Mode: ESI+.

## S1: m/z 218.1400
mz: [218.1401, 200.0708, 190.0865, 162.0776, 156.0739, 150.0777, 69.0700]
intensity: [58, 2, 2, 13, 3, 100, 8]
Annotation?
Ion C11H16N5+, likely [M+H]+ of C11H15N5; structure open. RT = 708 s.
Possible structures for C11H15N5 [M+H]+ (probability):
- 9-methyl-N-(3-methylbut-2-enyl)purin-6-amine, CC(C)=CCNc1ncnc2c1ncn2C (0.38)
- CC(C)=CCNc1ncnc2c1cnn2C (0.17)
- N-methyl-N-(3-methylbut-2-enyl)-7H-purin-6-amine, CC(C)=CCN(C)c1ncnc2nc[nH]c12 (0.04)
- 7-methyl-N-(3-methylbut-2-enyl)purin-6-amine, CC(C)=CCNc1ncnc2ncn(C)c12 (0.03)
- not listed (0.38)

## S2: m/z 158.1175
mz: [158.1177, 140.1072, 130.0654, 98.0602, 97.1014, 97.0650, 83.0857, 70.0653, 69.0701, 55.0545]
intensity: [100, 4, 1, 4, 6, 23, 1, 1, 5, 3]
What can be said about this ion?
Peaks explained: 140.1072 C8H14NO+, 98.0602 C5H8NO+, 97.1014 C7H13+, 97.0650 C6H9O+, 69.0701 C5H9+, 55.0545 C4H7+. The ion is C8H16NO2+. RT = 719 s

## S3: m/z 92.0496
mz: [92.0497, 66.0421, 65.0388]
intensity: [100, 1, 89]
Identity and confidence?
The ion is C6H6N+. Possibly formed in the source. RT = 721 s

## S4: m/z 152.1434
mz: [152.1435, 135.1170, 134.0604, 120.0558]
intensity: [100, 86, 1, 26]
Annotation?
The ion is C10H18N+. RT = 722 s

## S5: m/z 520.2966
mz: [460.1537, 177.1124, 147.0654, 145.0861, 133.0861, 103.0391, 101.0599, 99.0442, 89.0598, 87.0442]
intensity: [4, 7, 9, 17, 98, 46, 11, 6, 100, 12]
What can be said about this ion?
Ion C21H46NO13+, likely [M+NH4]+ of C21H42O13; structure open. RT = 723 s

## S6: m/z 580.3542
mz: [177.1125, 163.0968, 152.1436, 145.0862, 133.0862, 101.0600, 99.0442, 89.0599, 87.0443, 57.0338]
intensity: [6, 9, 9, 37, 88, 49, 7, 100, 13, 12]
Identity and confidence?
Main product ions: 133.0862 C6H13O3+, 89.0599 C4H9O2+. Ion C24H54NO14+, likely [M+NH4]+ of C24H50O14; structure open. RT = 726 s.
Possible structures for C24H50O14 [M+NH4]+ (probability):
- OCCOCCOCCOCCOCC(O)COCCOCC(O)COCCOCCOCCOCCO (in silico) (0.12)
- not listed (0.88)

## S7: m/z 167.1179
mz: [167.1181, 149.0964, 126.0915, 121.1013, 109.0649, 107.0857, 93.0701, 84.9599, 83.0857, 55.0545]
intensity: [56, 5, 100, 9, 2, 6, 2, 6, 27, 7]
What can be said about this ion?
Peaks explained: 126.0915 C7H12NO+, 107.0857 C8H11+, 83.0857 C6H11+, 55.0545 C4H7+. The ion is C9H15N2O+. RT = 731 s

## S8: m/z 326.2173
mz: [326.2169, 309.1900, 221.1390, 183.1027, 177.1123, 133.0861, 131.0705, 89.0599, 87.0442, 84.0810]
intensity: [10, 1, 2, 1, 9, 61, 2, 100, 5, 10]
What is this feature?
The ion is C14H32NO7+. RT = 731 s

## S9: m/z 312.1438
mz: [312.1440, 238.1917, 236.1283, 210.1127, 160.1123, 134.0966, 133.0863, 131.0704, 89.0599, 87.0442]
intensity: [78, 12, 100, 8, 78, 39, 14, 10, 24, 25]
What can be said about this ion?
Fragments: 236.1283 C13H18NO3+, 160.1123 C11H14N+, 134.0966 C9H12N+, 87.0442 C4H7O2+. Ion C15H22NO6+, likely [M+H]+ of C15H21NO6; structure open. Likely class: Benzene and substituted derivatives. RT = 733 s.
Possible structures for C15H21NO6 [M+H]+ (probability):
- Cc1cccc(N(CCOCC(=O)O)CCOCC(=O)O)c1 (in silico) (0.06)
- Cc1ccc(N(CCOCC(=O)O)CCOCC(=O)O)cc1 (in silico) (0.03)
- COC(=O)OCCN(CCOC(=O)OC)c1cccc(C)c1 (0.03)
- not listed (0.88)

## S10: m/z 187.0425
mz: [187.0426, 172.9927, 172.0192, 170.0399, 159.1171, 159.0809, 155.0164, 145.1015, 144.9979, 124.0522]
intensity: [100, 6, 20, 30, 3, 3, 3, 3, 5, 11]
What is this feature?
Ion C8H11O3S+, likely [M+H]+ of C8H10O3S; structure open. Likely class: Phenols. RT = 734 s.
Possible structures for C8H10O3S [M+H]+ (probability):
- COc1cc([S+](C)[O-])ccc1O (in silico) (0.16)
- not listed (0.84)

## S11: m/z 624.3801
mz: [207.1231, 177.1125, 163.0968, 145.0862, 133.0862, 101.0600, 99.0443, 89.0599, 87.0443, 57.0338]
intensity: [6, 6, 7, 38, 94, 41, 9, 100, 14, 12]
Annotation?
Fragment formulas: 145.0862 C7H13O3+, 133.0862 C6H13O3+, 101.0600 C5H9O2+, 89.0599 C4H9O2+, 87.0443 C4H7O2+, 57.0338 C3H5O+. Ion C26H58NO15+, likely [M+NH4]+ of C26H54O15; structure open. RT = 734 s

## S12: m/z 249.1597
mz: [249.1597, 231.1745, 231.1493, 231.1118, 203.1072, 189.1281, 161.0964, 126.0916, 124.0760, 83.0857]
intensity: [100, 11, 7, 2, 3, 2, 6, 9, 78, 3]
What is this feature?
Main product ions: 231.1493 C14H19N2O+, 203.1072 C13H15O2+, 161.0964 C11H13O+, 126.0916 C7H12NO+, 124.0760 C7H10NO+. The ion is C14H21N2O2+. RT = 735 s

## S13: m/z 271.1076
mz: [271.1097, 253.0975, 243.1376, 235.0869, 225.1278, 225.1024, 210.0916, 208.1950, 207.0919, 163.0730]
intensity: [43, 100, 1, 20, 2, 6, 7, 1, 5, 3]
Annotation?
Fragment formulas: 253.0975 C15H13N2O2+, 235.0869 C15H11N2O+, 225.1024 C14H13N2O+, 210.0916 C14H12NO+, 207.0919 C14H11N2+. Ion C15H15N2O3+, likely [M+H]+ of C15H14N2O3; structure open. RT = 736 s.
Possible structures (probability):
- Apaziquone, Cn1c(C=CCO)c(CO)c2c1C(=O)C=C(N1CC1)C2=O as [M+H-H2O]+ (0.10)
- 2-[(4-hydroxy-3,5-dimethylphenyl)diazenyl]benzoic acid, Cc1cc(N=Nc2ccccc2C(=O)O)cc(C)c1O as [M+H]+ (0.03)
- not listed (0.87)

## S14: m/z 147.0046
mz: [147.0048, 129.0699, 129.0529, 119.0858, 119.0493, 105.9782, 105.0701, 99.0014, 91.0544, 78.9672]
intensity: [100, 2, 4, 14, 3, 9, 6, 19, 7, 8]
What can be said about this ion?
Fragment formulas: 105.9782 C2H4NS2+, 99.0014 C3H3N2S+, 78.9672 CH3S2+. The ion is C4H7N2S2+. RT = 739 s

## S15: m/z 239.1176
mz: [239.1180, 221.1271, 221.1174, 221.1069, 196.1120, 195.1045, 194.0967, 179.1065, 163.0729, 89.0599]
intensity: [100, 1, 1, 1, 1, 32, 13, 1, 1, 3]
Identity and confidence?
Ion C15H15N2O+, likely [M+H]+ of C15H14N2O; structure open. RT = 740 s.
Possible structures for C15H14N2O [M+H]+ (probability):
- O=CNN1c2ccccc2CCc2ccccc21 (in silico) (0.12)
- 9-ethyl-3-carbazolecarboxaldehyde oxime, CCn1c2ccccc2c2cc(C=NO)ccc21 (0.07)
- not listed (0.81)

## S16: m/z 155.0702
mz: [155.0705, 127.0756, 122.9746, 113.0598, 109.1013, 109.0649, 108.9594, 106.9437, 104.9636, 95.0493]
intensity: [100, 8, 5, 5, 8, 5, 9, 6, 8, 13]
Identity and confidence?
Fragments: 127.0756 C7H11O2+, 113.0598 C6H9O2+, 95.0493 C6H7O+. The ion is C8H11O3+. RT = 740 s

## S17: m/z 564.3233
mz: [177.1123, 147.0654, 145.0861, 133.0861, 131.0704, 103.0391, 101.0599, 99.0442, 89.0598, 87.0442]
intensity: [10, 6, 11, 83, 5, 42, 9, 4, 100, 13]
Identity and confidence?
Main product ions: 177.1123 C8H17O4+, 145.0861 C7H13O3+, 133.0861 C6H13O3+, 103.0391 C4H7O3+, 89.0598 C4H9O2+, 87.0442 C4H7O2+. Ion C23H50NO14+, likely [M+NH4]+ of C23H46O14; structure open. Likely class: Glycerolipids. RT = 740 s

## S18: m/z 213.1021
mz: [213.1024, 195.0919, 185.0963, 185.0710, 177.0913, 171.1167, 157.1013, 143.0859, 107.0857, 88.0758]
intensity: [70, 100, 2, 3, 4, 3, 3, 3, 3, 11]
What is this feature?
Ion C13H13N2O+, likely [M+H]+ of C13H12N2O; structure open. RT = 742 s.
Possible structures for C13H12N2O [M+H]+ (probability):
- Cordysinin C, CC(O)c1nccc2c1[nH]c1ccccc12 (0.28)
- 1-(9H-pyrido[3,4-b]indol-3-yl)ethanol, CC(O)c1cc2c(cn1)[nH]c1ccccc12 (0.06)
- 2-(9H-beta-Carbolin-1-yl)ethanol, OCCc1nccc2c1[nH]c1ccccc12 (0.05)
- not listed (0.61)

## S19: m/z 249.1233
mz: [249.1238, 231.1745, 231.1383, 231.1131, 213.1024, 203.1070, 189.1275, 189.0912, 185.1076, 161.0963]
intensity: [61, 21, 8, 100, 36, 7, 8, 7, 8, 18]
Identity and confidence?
Peaks explained: 231.1131 C13H15N2O2+, 213.1024 C13H13N2O+. Tentative composition C13H17N2O3+. RT = 750 s

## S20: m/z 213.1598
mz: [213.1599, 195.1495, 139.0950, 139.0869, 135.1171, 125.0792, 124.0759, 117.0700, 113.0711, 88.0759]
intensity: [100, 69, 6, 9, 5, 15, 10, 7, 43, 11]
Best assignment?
Main product ions: 195.1495 C11H19N2O+, 113.0711 C5H9N2O+, 88.0759 C4H10NO+. The ion is C11H21N2O2+. RT = 751 s

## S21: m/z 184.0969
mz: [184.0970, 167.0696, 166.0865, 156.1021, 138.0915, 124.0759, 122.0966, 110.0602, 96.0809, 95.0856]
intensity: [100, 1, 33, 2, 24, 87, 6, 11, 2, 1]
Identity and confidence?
Main product ions: 166.0865 C9H12NO2+, 138.0915 C8H12NO+, 124.0759 C7H10NO+. Ion C9H14NO3+, likely [M+H]+ of C9H13NO3; structure open. RT = 753 s.
Possible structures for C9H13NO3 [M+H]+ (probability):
- CC1(C)OC(=O)C2C(=O)NCCC21 (0.07)
- O=C(O)CC12CCCN1C(=O)CC2 (in silico) (0.04)
- not listed (0.89)

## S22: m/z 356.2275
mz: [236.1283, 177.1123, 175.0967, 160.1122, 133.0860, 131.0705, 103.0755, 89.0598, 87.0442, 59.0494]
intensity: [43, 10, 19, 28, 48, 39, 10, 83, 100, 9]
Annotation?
Fragments: 175.0967 C8H15O4+, 160.1122 C11H14N+, 133.0860 C6H13O3+, 131.0705 C6H11O3+, 89.0598 C4H9O2+, 87.0442 C4H7O2+. The ion is C15H34NO8+. RT = 757 s

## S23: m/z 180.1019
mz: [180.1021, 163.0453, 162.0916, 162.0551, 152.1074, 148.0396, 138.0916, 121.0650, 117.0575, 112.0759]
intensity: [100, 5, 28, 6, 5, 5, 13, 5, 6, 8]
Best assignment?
Fragment formulas: 162.0916 C10H12NO+, 138.0916 C8H12NO+, 112.0759 C6H10NO+. Ion C10H14NO2+, likely [M+H]+ of C10H13NO2; structure open. RT = 762 s

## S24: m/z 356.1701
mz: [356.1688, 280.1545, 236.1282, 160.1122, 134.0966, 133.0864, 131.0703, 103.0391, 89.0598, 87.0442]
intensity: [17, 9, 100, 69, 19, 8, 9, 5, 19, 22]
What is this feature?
Main product ions: 236.1282 C13H18NO3+, 160.1122 C11H14N+, 87.0442 C4H7O2+. The ion is C17H26NO7+. RT = 763 s

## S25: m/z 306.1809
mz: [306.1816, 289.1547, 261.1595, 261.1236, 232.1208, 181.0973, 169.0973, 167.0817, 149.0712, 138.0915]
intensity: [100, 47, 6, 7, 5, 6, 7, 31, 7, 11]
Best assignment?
Peaks explained: 289.1547 C16H21N2O3+, 261.1236 C14H17N2O3+, 169.0973 C8H13N2O2+, 167.0817 C8H11N2O2+, 149.0712 C8H9N2O+, 138.0915 C8H12NO+. Tentative composition C16H24N3O3+. RT = 764 s

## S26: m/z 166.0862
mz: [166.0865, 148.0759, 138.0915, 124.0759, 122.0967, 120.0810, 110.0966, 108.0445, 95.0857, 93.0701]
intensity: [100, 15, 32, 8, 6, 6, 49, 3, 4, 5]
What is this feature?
Fragments: 148.0759 C9H10NO+, 138.0915 C8H12NO+, 124.0759 C7H10NO+, 122.0967 C8H12N+, 120.0810 C8H10N+, 110.0966 C7H12N+. The ion is C9H12NO2+. RT = 766 s

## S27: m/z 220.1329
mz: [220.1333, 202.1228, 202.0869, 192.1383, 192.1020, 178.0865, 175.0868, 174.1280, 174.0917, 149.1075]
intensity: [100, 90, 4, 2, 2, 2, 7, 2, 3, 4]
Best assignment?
Ion C13H18NO2+, likely [M+H]+ of C13H17NO2; structure open. RT = 768 s

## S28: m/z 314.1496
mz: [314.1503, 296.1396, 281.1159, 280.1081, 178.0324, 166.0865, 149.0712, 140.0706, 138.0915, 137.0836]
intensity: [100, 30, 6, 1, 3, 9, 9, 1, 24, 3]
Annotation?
Ion C17H20N3O3+, likely [M+H]+ of C17H19N3O3; structure open. RT = 774 s

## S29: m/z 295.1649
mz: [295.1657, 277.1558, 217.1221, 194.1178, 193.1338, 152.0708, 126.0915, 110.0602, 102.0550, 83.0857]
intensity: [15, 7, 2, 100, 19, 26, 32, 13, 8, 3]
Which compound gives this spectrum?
Peaks explained: 194.1178 C11H16NO2+, 193.1338 C11H17N2O+, 152.0708 C8H10NO2+, 126.0915 C7H12NO+. Tentative composition C15H23N2O4+. RT = 781 s

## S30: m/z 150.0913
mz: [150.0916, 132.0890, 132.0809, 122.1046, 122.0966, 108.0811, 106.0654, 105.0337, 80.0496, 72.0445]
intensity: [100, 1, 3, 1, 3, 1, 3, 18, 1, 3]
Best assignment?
The ion is C9H12NO+. RT = 782 s

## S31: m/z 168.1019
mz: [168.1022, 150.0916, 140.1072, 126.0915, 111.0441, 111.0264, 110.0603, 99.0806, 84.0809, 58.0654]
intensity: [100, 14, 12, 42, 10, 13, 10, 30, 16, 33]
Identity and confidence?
Fragment formulas: 126.0915 C7H12NO+, 58.0654 C3H8N+. The ion is C9H14NO2+. RT = 783 s

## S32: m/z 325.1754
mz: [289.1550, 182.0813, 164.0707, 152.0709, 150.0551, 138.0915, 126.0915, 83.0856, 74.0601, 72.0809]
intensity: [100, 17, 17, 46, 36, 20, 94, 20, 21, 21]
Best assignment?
Fragments: 289.1550 C16H21N2O3+, 152.0709 C8H10NO2+, 150.0551 C8H8NO2+, 126.0915 C7H12NO+. Ion C16H25N2O5+, likely [M+H]+ of C16H24N2O5; structure open. RT = 783 s

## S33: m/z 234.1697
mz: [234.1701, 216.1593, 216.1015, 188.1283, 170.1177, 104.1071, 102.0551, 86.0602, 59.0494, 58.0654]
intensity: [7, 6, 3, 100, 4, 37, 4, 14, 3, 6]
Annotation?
Fragments: 188.1283 C9H18NO3+, 104.1071 C5H14NO+, 86.0602 C4H8NO+. The ion is C11H24NO4+. Likely class: Organooxygen compounds. RT = 785 s

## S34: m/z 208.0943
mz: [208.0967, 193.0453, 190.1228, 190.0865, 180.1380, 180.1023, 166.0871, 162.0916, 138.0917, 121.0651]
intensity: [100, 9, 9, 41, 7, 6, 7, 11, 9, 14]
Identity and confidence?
Main product ions: 190.0865 C11H12NO2+, 180.1023 C10H14NO2+, 166.0871 C9H12NO2+, 162.0916 C10H12NO+, 138.0917 C8H12NO+, 121.0651 C8H9O+. The ion is C11H14NO3+. RT = 795 s

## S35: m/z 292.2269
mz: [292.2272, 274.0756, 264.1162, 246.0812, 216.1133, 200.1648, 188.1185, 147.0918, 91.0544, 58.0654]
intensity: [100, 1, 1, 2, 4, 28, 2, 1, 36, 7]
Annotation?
Assigned ions: 200.1648 C11H22NO2+, 91.0544 C7H7+, 58.0654 C3H8N+. Ion C18H30NO2+, likely [M]+ of C18H30NO2; structure open. Likely class: Benzene and substituted derivatives. RT = 800 s.
Possible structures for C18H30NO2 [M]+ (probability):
- C[N+](C)(CCCCCCCCC(=O)O)Cc1ccccc1 (in silico) (0.13)
- not listed (0.87)

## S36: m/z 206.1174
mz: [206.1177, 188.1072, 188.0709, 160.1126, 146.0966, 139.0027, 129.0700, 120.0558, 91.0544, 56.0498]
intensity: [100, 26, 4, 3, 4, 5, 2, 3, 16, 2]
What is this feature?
Peaks explained: 188.1072 C12H14NO+, 160.1126 C11H14N+, 146.0966 C10H12N+, 129.0700 C10H9+, 91.0544 C7H7+, 56.0498 C3H6N+. The ion is C12H16NO2+. RT = 802 s

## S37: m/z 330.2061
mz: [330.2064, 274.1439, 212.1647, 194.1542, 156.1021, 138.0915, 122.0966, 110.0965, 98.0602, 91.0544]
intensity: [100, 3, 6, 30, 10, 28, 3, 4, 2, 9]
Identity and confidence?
Main product ions: 194.1542 C12H20NO+, 138.0915 C8H12NO+. Ion C20H28NO3+, likely [M]+ of C20H28NO3; structure open. RT = 804 s.
Possible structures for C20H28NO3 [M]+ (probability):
- CCCC[N+]1(C)C2CC(OC(=O)Cc3ccccc3)CC1C1OC12 (0.10)
- CC(C)C[N+]1(C)C2CC(OC(=O)Cc3ccccc3)CC1C1OC12 (in silico) (0.06)
- not listed (0.84)

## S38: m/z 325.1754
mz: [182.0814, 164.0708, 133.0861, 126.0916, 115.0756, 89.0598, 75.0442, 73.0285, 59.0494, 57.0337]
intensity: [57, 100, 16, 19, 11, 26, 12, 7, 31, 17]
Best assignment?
Fragments: 182.0814 C9H12NO3+, 164.0708 C9H10NO2+, 59.0494 C3H7O+. Tentative composition C16H25N2O5+. RT = 804 s.
Possible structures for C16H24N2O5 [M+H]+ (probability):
- O=C(NCCCCCCO)On1c(O)c2c(c1O)C1CCC2C1 (0.14)
- not listed (0.86)

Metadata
Mass spectrometer: Q Exactive HF
Sample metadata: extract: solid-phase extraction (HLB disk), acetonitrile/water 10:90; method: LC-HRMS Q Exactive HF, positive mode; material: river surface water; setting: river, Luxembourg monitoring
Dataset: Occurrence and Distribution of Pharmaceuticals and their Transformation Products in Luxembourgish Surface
